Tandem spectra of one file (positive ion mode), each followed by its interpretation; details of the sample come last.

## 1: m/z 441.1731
trace: 193.1191 [C10H18NaO2+] 245.0622 [C8H14NaO7+] 290.2028 354.9204 355.1723 [C16H28NaO7+ loss of C3H2O3] 376.1454. minor: 289.0525 [C9H14NaO9+]. major: 397.1822 [C18H30NaO8+ loss of CO2]. dominant: 441.1720 [precursor].
Annotation: C19H30NaO10+; most likely C19H30O10 as [M+Na]+. No structure assigned. (p = 0.97). Observed at 5.5 min.

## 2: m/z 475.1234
trace: 97.0286 191.0340 [C10H7O4+] 203.0334 215.0337 239.0684 245.0441 [C13H9O5+] 251.0694 257.0800 [C15H13O4+] 269.0811 [C16H13O4+] 281.0802 317.0796 [C20H13O4+] 323.0902 [C19H15O5+] 337.4036 421.0905 [C23H17O8+ loss of 3 H2O] 457.1100. minor: 233.0441 [C12H9O5+] 311.0902 [C18H15O5+] 353.1010 [C20H17O6+] 439.1031 [C23H19O9+ loss of 2 H2O]. major: 293.0802 [C18H13O4+]. dominant: 91.0546 [C7H7+] 335.0907 [C20H15O5+].
Annotation: Ion formula probably C23H23O11+. (p = 0.83). Observed at 5.6 min.

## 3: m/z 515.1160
trace: 72.9728 131.0465 [C7H8NaO+] 223.0733 [C13H12NaO2+] 227.0524 [C8H12NaO6+] 245.0626 [C8H14NaO7+] 253.0309 [C9H10NaO7+] 345.0542 357.2080 363.0698 389.0470 [C16H14NaO10+] 429.1161 [C20H22NaO9+ loss of C3H2O3]. minor: 249.0517 [C14H10NaO3+] 267.0621 [C14H12NaO4+] 271.0423 [C9H12NaO8+] 289.0521 [C9H14NaO9+] 407.0564. major: 471.1260 [C22H24NaO10+ loss of CO2]. dominant: 515.1152 [precursor].
Annotation: C23H24NaO12+; most likely C23H24O12 as [M+Na]+. No structure assigned. (p = 0.99). Observed at 5.6 min.
Structure candidates for C23H24O12 [M+Na]+, most likely first: O=C(O)CC(=O)OCC1OC(Oc2cccc(O)c2C(=O)OCc2ccccc2)C(O)C(O)C1O (in silico) (16%); not listed (84%)

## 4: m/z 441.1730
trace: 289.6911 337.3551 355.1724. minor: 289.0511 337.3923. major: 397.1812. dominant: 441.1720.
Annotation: No annotation. Observed at 5.6 min.

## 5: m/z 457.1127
trace: 97.0286 129.0182 191.0339 233.0446 [C12H9O5+] 239.0705 [C15H11O3+] 245.0439 [C13H9O5+] 257.0435 [C14H9O5+] 257.0794 267.0644 275.0541 279.1006 [C18H15O3+] 281.0796 307.0962 [C19H15O4+] 311.0903 323.0911 421.0916 [C23H17O8+ loss of 2 H2O] 439.1001. minor: 293.0797 [C18H13O4+] 317.0795 [C20H13O4+] 353.1014 [C20H17O6+]. major: 91.0545 [C7H7+]. dominant: 335.0906 [C20H15O5+].
Annotation: Ion formula probably C23H21O10+. (p = 0.51). Observed at 5.6 min.

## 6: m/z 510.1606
trace: 69.0337 [C4H5O+] 91.9970 105.9329 109.0284 [C6H5O2+] 110.0484 159.0283 [C6H7O5+] 231.0511 263.0534 293.0795 352.3922 475.1505. minor: 85.0287 [C4H5O2+] 97.0286 [C5H5O2+] 105.0184 [C3H5O4+] 145.0494 [C6H9O4+] 269.0797 [C16H13O4+] 335.0912 [C20H15O5+] 337.4017 353.0992 439.1006 [C23H19O9+ loss of H9NO3]. major: 127.0389 [C6H7O3+]. dominant: 91.0546 [C7H7+].
Annotation: C23H28NO12+; most likely C23H24O12 as [M+NH4]+. No structure assigned. Likely class: Organooxygen compounds. (p = 0.95). Observed at 5.6 min.

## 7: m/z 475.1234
trace: 97.0287 129.0182 191.0338 [C10H7O4+] 203.0328 245.0451 [C13H9O5+] 257.0808 [C15H13O4+] 263.0525 269.0816 [C16H13O4+] 279.1016 307.0931 317.0799 [C20H13O4+] 323.0901 [C19H15O5+] 361.0557 421.0897. minor: 233.0443 [C12H9O5+] 311.0911 [C18H15O5+] 353.1014 [C20H17O6+] 439.1024 [C23H19O9+ loss of 2 H2O] 457.1121 [C23H21O10+ loss of H2O]. major: 293.0805 [C18H13O4+]. dominant: 91.0546 [C7H7+] 335.0905 [C20H15O5+].
Annotation: Ion formula probably C23H23O11+. (p = 0.83). Observed at 5.6 min.

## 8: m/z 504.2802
trace: 61.0247 85.0287 [C4H5O2+] 95.0855 [C7H11+] 105.0699 [C8H9+] 109.0283 [C6H5O2+] 109.1016 [C8H13+] 119.0857 [C9H11+] 121.1009 [C9H13+] 145.0493 [C6H9O4+] 159.0293 [C6H7O5+] 231.0491 [C9H11O7+] 261.7547 272.8602 337.3932. minor: 105.0185 [C3H5O4+] 127.0389 [C6H7O3+] 147.1168 [C11H15+] 221.1899 [C15H25O+]. dominant: 203.1790 [C15H23+].
Annotation: C24H42NO10+; most likely C24H38O10 as [M+NH4]+. No structure assigned. Likely class: Prenol lipids. (p = 0.97). Observed at 5.6 min.

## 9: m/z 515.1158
trace: 95.0643 104.9817 [C2HO5+] 122.9309 406.7569 453.8430. minor: 249.0524 [C14H10NaO3+] 267.0628 [C14H12NaO4+] 271.0433 [C9H12NaO8+] 289.0537 [C9H14NaO9+] 407.0585 [C16H16NaO11+] 471.1252 [C22H24NaO10+ loss of CO2]. dominant: 515.1154 [precursor].
Annotation: C23H24NaO12+; most likely C23H24O12 as [M+Na]+. No structure assigned. (p = 0.96). Observed at 5.6 min.
Structure candidates for C23H24O12 [M+Na]+, most likely first: COc1cc(C=Cc2ccc(OC3OC(COC(=O)CC(=O)O)C(O)C(O)C3O)cc2)oc(=O)c1 (10%); not listed (90%)

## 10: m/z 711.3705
trace: 205.0961 245.1646 [C15H21N2O+] 280.1290 320.1229 376.1862 [C19H26N3O5+] 394.1989 410.1700 [C22H24N3O5+] 415.1979 420.2272 [C25H30N3O3+] 535.2542 [C29H35N4O6+]. minor: 86.0968 [C5H12N+] 235.1071 [C12H15N2O3+] 273.1602 [C16H21N2O2+] 279.1700 [C15H23N2O3+] 318.1799 433.2078 [C21H29N4O6+] 552.2799 [C29H38N5O6+] 580.2768 [C30H38N5O7+]. major: 143.1176 [C7H15N2O+] 171.1126 [C8H15N2O2+] 263.1024 [C13H15N2O4+]. dominant: 120.0808 [C8H10N+].
Annotation: C36H51N6O9+; most likely C36H50N6O9 as [M+H]+. No structure assigned. (p = 1.00). Observed at 5.7 min.

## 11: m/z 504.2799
trace: 81.0701 [C6H9+] 95.0860 [C7H11+] 97.0288 [C5H5O2+] 99.0440 109.0287 [C6H5O2+] 109.1011 [C8H13+] 117.1428 118.1476 133.1012 [C10H13+] 154.1793 159.0287 [C6H7O5+] 164.1569 231.0494 [C9H11O7+] 254.9570. minor: 85.0287 [C4H5O2+] 105.0185 [C3H5O4+] 145.0492 [C6H9O4+] 147.1163 [C11H15+] 221.1898 [C15H25O+]. major: 127.0390 [C6H7O3+]. dominant: 203.1791 [C15H23+].
Annotation: C24H42NO10+; most likely C24H38O10 as [M+NH4]+. No structure assigned. (p = 0.92). Observed at 5.7 min.

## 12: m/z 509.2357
trace: 55.0319 118.9306 263.9182 271.0413 [C9H12NaO8+] 287.0366 [C9H12NaO9+] 289.0522 [C9H14NaO9+] 427.9928. minor: 447.2354 [C23H36NaO7+ loss of CH2O3] 465.2456 [C23H38NaO8+ loss of CO2]. major: 491.2242 [C24H36NaO9+ loss of H2O]. dominant: 509.2348 [precursor].
Annotation: C24H38NaO10+; most likely C24H38O10 as [M+Na]+. No structure assigned. (p = 0.95). Observed at 5.7 min.

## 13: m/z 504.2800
trace: 51.9874 52.9195 97.0286 [C5H5O2+] 109.0289 [C6H5O2+] 109.1011 [C8H13+] 145.8150 231.0513 321.1069 391.1740 [C21H27O7+]. minor: 85.0289 [C4H5O2+] 105.0183 [C3H5O4+] 145.0495 [C6H9O4+] 147.1165 [C11H15+] 159.0285 [C6H7O5+] 221.1897 [C15H25O+]. major: 127.0389 [C6H7O3+]. dominant: 203.1790 [C15H23+].
Annotation: C24H42NO10+; most likely C24H38O10 as [M+NH4]+. No structure assigned. Likely class: Prenol lipids. (p = 0.96). Observed at 5.7 min.

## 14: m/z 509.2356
trace: 109.9951 238.1949 289.0525 [C9H14NaO9+] 337.4174 396.8203. minor: 447.2327 465.2448 [C23H38NaO8+ loss of CO2]. major: 491.2245 [C24H36NaO9+ loss of H2O]. dominant: 509.2343 [precursor].
Annotation: C24H38NaO10+; most likely C24H38O10 as [M+Na]+. No structure assigned. (p = 0.91). Observed at 5.8 min.

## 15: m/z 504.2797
trace: 87.0079 [C3H3O3+] 105.9415 109.1011 [C8H13+] 150.8735 159.0293 [C6H7O5+] 201.1637 [C15H21+] 205.1950 [C15H25+] 231.0491 [C9H11O7+] 239.7999 243.1717 243.8411. minor: 85.0287 [C4H5O2+] 105.0184 [C3H5O4+] 127.0390 [C6H7O3+] 145.0494 [C6H9O4+] 221.1890 [C15H25O+]. major: 147.1168 [C11H15+]. dominant: 203.1790 [C15H23+].
Annotation: C24H42NO10+; most likely C24H38O10 as [M+NH4]+. No structure assigned. Likely class: Prenol lipids. (p = 0.95). Observed at 5.8 min.

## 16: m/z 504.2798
trace: 85.0290 [C4H5O2+] 95.0860 [C7H11+] 109.1016 [C8H13+] 123.1167 133.1011 [C10H13+] 140.9084 149.1320 [C11H17+] 175.1467 187.1489 [C14H19+] 189.1639 215.1808 231.0510 245.1900 [C17H25O+] 427.9324 445.9355 469.2430. minor: 105.0189 [C3H5O4+] 127.0391 [C6H7O3+] 145.0496 [C6H9O4+] 221.1905 [C15H25O+]. major: 147.1164 [C11H15+]. dominant: 203.1790 [C15H23+].
Annotation: C24H42NO10+; most likely C24H38O10 as [M+NH4]+. No structure assigned. Likely class: Prenol lipids. (p = 0.96). Observed at 5.8 min.

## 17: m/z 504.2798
trace: 85.0288 [C4H5O2+] 95.0857 [C7H11+] 97.0284 [C5H5O2+] 105.0184 [C3H5O4+] 109.0288 [C6H5O2+] 109.1011 121.1009 143.1172 145.0493 [C6H9O4+] 161.1318 [C12H17+] 482.3506. minor: 127.0387 [C6H7O3+] 221.1893 [C15H25O+] 337.3968. major: 147.1165 [C11H15+]. dominant: 203.1792 [C15H23+].
Annotation: C24H42NO10+; most likely C24H38O10 as [M+NH4]+. No structure assigned. Likely class: Prenol lipids. (p = 0.96). Observed at 5.8 min.

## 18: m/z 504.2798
trace: 63.9692 95.0857 [C7H11+] 99.0443 [C5H7O2+] 105.0185 [C3H5O4+] 109.0288 [C6H5O2+] 109.1013 [C8H13+] 119.0858 [C9H11+] 133.1011 [C10H13+] 175.1479 [C13H19+] 231.0494 [C9H11O7+] 272.9150 343.3035. minor: 85.0287 [C4H5O2+] 97.0289 [C5H5O2+] 127.0391 [C6H7O3+] 145.0494 [C6H9O4+] 221.1896 [C15H25O+]. major: 147.1167 [C11H15+]. dominant: 203.1790 [C15H23+].
Annotation: C24H42NO10+; most likely C24H38O10 as [M+NH4]+. No structure assigned. Likely class: Prenol lipids. (p = 0.97). Observed at 5.9 min.

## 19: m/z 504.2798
trace: 59.9915 85.0291 [C4H5O2+] 95.0861 [C7H11+] 97.0286 [C5H5O2+] 98.1358 104.9032 105.0704 [C8H9+] 109.0286 [C6H5O2+] 159.0291 [C6H7O5+] 161.1325 [C12H17+] 201.1671 231.0500 [C9H11O7+] 420.2343 499.4674 500.0146. minor: 105.0187 [C3H5O4+] 127.0395 [C6H7O3+] 145.0496 [C6H9O4+] 147.1170 [C11H15+] 221.1901 [C15H25O+]. dominant: 203.1792 [C15H23+].
Annotation: C24H42NO10+; most likely C24H38O10 as [M+NH4]+. No structure assigned. Likely class: Prenol lipids. (p = 0.96). Observed at 5.9 min.

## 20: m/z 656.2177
trace: 83.0496 [C5H7O+] 87.0085 [C3H3O3+] 155.9372 159.0299 204.0758 253.8317 272.9143 337.4010 378.9734. minor: 71.0499 [C4H7O+] 97.0290 [C5H5O2+] 105.0189 [C3H5O4+] 109.0290 [C6H5O2+] 111.0443 [C6H7O2+] 129.0551 [C6H9O3+] 145.0498 [C6H9O4+] 231.0503 [C9H11O7+] 237.0754 [C12H13O5+]. major: 85.0288 [C4H5O2+] 127.0388 [C6H7O3+]. dominant: 91.0546 [C7H7+].
Annotation: C29H38NO16+; most likely C29H34O16 as [M+NH4]+. No structure assigned. Likely class: Organooxygen compounds. (p = 0.97). Observed at 5.9 min.

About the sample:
Organism: Ficus carica
Instrument: Orbitrap Fusion
Sample: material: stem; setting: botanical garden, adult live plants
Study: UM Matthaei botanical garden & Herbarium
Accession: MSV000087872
